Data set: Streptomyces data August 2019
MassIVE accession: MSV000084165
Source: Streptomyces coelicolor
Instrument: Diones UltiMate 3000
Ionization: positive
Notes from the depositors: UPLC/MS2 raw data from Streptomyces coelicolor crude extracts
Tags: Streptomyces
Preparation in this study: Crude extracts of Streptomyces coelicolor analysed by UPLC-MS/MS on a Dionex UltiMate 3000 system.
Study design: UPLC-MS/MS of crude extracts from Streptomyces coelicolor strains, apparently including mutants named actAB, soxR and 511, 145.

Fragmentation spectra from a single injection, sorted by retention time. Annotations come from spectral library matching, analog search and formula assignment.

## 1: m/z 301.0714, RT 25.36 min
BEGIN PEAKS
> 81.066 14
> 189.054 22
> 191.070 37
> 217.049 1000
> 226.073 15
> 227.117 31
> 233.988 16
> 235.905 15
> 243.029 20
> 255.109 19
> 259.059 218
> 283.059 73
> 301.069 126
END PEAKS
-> Peaks explained: 259.059 C14H11O5+, 217.049 C12H9O4+. Ion formula C16H13O6+; adduct and structure open. Estimated probability 1.00.

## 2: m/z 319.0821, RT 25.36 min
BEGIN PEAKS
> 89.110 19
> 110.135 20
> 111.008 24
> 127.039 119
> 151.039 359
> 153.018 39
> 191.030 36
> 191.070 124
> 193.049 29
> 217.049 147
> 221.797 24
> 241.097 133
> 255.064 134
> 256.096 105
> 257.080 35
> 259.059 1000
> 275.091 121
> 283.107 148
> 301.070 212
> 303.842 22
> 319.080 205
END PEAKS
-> Tentative: Octoketide 4b (C16H14O7, [M+H]+), Cc1cc(O)cc2c1C(=O)CC(O)(Cc1cc(=O)cc(O)o1)O2, or a close isomer. Class: Organoheterocyclic compounds / Benzopyrans.

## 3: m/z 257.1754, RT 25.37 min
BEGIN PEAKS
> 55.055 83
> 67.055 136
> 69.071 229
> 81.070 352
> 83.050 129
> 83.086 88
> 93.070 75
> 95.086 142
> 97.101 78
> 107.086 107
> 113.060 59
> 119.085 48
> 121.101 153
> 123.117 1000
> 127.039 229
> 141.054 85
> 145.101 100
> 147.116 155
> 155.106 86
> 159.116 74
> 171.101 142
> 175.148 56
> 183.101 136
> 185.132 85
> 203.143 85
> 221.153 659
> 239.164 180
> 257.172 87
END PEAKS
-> Ion formula C14H25O4+; adduct and structure open. Estimated probability 1.00.

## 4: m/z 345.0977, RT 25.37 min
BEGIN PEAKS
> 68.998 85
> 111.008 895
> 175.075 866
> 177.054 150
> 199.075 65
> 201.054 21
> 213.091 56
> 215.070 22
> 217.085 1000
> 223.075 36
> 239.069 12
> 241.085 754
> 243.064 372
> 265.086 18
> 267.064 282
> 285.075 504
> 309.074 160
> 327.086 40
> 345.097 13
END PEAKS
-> Ion formula C18H17O7+; adduct and structure open. Estimated probability 0.98.

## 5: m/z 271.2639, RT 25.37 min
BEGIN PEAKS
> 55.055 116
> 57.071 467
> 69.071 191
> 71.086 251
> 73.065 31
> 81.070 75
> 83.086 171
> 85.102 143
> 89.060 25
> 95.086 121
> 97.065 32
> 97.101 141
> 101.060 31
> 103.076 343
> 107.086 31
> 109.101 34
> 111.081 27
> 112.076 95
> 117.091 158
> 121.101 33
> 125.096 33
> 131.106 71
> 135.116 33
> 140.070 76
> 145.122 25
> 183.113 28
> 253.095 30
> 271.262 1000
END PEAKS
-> Main product ions: 117.091 C6H13O2+, 103.076 C5H11O2+, 83.086 C6H11+, 71.086 C5H11+, 69.071 C5H9+, 57.071 C4H9+. Ion C17H35O2+, likely [M+H]+ of C17H34O2; structure open. Class: Fatty Acyls. Estimated probability 0.98.
Chance of each structure for C17H34O2 [M+H]+: Methyl hexadecanoate, CCCCCCCCCCCCCCCC(=O)OC: 38%; none of these: 62%

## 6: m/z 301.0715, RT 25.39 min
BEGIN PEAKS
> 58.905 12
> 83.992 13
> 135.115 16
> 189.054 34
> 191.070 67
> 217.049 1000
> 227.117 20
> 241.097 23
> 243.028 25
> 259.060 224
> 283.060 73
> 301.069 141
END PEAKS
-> Ion formula C16H13O6+; adduct and structure open. Estimated probability 1.00.

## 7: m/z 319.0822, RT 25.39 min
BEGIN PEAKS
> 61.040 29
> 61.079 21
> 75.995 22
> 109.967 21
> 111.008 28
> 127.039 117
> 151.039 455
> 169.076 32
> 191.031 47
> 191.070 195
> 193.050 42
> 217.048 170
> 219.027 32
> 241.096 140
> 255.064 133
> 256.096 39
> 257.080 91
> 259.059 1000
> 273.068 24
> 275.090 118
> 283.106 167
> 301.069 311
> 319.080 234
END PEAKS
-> [M+H]+ of C16H14O7. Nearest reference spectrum Octoketide 4b, Cc1cc(O)cc2c1C(=O)CC(O)(Cc1cc(=O)cc(O)o1)O2; the fit is partial, so an isomer is as likely.

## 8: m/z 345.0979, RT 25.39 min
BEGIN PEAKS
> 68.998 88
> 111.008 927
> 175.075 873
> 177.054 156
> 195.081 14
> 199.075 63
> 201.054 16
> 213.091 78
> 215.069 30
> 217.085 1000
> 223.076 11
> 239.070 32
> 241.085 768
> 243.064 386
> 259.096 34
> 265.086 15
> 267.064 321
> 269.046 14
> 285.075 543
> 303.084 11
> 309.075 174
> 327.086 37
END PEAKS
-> Ion formula C18H17O7+; adduct and structure open. Estimated probability 0.98.

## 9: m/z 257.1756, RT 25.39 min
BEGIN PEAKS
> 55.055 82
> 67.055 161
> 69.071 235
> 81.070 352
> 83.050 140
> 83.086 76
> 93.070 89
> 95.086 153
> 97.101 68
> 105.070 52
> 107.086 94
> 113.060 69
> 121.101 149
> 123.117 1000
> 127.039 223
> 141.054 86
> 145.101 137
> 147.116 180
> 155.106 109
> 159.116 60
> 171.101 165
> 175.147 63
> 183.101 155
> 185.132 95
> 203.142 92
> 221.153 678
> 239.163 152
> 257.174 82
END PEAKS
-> Peaks explained: 221.153 C14H21O2+, 123.117 C9H15+. Ion formula C14H25O4+; adduct and structure open. Estimated probability 1.00.

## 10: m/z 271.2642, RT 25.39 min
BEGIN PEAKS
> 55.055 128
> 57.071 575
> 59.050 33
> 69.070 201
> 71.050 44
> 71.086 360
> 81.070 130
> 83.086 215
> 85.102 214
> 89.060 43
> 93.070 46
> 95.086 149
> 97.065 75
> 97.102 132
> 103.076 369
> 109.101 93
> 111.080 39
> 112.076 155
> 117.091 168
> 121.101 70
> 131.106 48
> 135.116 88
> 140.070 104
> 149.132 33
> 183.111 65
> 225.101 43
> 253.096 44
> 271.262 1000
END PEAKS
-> Ion C17H35O2+, likely [M+H]+ of C17H34O2; structure open. Class: Fatty Acyls. Estimated probability 0.97.
Chance of each structure for C17H34O2 [M+H]+: Methyl hexadecanoate, CCCCCCCCCCCCCCCC(=O)OC: 38%; none of these: 62%

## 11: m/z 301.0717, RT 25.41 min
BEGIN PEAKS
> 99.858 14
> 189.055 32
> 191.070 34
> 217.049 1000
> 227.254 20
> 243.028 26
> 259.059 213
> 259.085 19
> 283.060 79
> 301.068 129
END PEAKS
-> Ion formula C16H13O6+; adduct and structure open. Estimated probability 1.00.

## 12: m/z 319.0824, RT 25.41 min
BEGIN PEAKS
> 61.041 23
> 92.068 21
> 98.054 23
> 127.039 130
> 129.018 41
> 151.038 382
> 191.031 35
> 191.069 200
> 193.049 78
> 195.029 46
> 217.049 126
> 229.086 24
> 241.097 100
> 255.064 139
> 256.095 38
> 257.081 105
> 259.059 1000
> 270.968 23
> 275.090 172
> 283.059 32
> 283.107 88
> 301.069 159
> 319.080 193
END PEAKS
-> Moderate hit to Octoketide 4b, Cc1cc(O)cc2c1C(=O)CC(O)(Cc1cc(=O)cc(O)o1)O2; C16H14O7 as [M+H]+. The formula is firmer than the structure.

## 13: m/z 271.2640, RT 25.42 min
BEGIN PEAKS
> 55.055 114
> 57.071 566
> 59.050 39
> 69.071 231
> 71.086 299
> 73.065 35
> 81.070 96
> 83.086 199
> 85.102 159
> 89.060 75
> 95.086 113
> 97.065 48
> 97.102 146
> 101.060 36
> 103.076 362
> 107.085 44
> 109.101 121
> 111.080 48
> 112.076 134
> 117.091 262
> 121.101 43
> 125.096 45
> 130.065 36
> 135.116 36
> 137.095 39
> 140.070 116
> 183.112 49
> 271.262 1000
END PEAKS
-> Ion C17H35O2+, likely [M+H]+ of C17H34O2; structure open. Class: Fatty Acyls. Estimated probability 0.97.
Chance of each structure for C17H34O2 [M+H]+: Methyl hexadecanoate, CCCCCCCCCCCCCCCC(=O)OC: 38%; none of these: 62%

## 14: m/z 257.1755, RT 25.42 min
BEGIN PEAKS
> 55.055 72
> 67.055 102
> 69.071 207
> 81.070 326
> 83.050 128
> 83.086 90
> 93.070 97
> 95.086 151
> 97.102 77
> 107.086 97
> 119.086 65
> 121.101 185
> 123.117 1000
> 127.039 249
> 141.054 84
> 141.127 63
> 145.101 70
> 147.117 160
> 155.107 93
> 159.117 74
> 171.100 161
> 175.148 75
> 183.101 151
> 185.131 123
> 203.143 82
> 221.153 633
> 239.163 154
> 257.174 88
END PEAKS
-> Fragment formulas: 221.153 C14H21O2+, 123.117 C9H15+. Ion formula C14H25O4+; adduct and structure open. Estimated probability 1.00.

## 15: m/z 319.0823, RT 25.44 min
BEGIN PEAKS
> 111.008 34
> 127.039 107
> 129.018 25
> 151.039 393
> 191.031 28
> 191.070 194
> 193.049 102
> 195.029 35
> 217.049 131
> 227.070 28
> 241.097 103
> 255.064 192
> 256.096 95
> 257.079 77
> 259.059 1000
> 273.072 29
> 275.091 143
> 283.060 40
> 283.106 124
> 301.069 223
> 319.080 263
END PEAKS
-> Tentative: Octoketide 4b (C16H14O7, [M+H]+), Cc1cc(O)cc2c1C(=O)CC(O)(Cc1cc(=O)cc(O)o1)O2, or a close isomer. Class: Organoheterocyclic compounds / Benzopyrans.

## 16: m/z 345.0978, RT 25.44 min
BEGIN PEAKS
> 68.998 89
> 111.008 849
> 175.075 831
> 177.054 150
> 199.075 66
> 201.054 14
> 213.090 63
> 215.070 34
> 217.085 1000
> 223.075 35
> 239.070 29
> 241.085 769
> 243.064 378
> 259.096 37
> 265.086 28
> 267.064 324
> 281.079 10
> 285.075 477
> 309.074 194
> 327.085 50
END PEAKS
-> Assigned ions: 217.085 C13H13O3+, 111.008 C5H3O3+. Ion formula C18H17O7+; adduct and structure open. Estimated probability 0.98.

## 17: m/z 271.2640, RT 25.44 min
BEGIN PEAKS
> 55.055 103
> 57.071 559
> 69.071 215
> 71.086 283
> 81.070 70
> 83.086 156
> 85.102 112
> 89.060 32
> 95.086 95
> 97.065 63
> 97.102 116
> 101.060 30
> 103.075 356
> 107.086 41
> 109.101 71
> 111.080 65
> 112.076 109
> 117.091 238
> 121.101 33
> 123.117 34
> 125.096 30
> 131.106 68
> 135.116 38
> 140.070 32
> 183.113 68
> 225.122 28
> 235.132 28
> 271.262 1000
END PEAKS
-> Ion C17H35O2+, likely [M+H]+ of C17H34O2; structure open. Class: Fatty Acyls. Estimated probability 0.97.
Chance of each structure for C17H34O2 [M+H]+: Methyl hexadecanoate, CCCCCCCCCCCCCCCC(=O)OC: 38%; none of these: 62%

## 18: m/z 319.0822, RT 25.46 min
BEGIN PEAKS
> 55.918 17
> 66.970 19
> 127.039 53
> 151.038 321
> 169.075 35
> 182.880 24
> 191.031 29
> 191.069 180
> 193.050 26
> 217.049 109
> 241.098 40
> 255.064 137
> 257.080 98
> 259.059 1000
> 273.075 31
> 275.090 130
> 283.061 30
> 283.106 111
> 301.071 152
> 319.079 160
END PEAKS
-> Level 3: C16H14O7 | [M+H]+ | Octoketide 4b or isomer | Cc1cc(O)cc2c1C(=O)CC(O)(Cc1cc(=O)cc(O)o1)O2

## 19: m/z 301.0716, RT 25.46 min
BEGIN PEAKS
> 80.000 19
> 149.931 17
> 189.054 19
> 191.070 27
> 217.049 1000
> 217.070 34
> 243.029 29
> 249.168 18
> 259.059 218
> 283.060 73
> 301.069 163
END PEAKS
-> Ion formula C16H13O6+; adduct and structure open. Estimated probability 1.00.

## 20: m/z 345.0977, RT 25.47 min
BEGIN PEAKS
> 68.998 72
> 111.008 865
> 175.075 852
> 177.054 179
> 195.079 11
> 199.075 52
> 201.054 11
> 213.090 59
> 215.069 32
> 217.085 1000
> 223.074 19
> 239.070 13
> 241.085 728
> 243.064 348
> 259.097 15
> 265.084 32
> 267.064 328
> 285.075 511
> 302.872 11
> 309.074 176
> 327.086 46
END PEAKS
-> Ion formula C18H17O7+; adduct and structure open. Estimated probability 0.98.

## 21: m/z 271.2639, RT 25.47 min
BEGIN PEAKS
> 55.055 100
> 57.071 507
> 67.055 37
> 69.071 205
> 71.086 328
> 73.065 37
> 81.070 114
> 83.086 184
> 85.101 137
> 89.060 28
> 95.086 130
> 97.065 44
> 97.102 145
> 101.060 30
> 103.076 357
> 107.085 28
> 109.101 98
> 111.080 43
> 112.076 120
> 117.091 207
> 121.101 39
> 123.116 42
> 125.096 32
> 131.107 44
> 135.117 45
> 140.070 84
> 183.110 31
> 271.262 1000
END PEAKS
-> Ion C17H35O2+, likely [M+H]+ of C17H34O2; structure open. Class: Fatty Acyls. Estimated probability 0.97.
Chance of each structure for C17H34O2 [M+H]+: Methyl hexadecanoate, CCCCCCCCCCCCCCCC(=O)OC: 38%; none of these: 62%

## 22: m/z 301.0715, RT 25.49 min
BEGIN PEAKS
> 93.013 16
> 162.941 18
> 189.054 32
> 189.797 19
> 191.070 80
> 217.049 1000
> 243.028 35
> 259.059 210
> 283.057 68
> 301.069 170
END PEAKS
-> Ion formula C16H13O6+; adduct and structure open. Estimated probability 1.00.
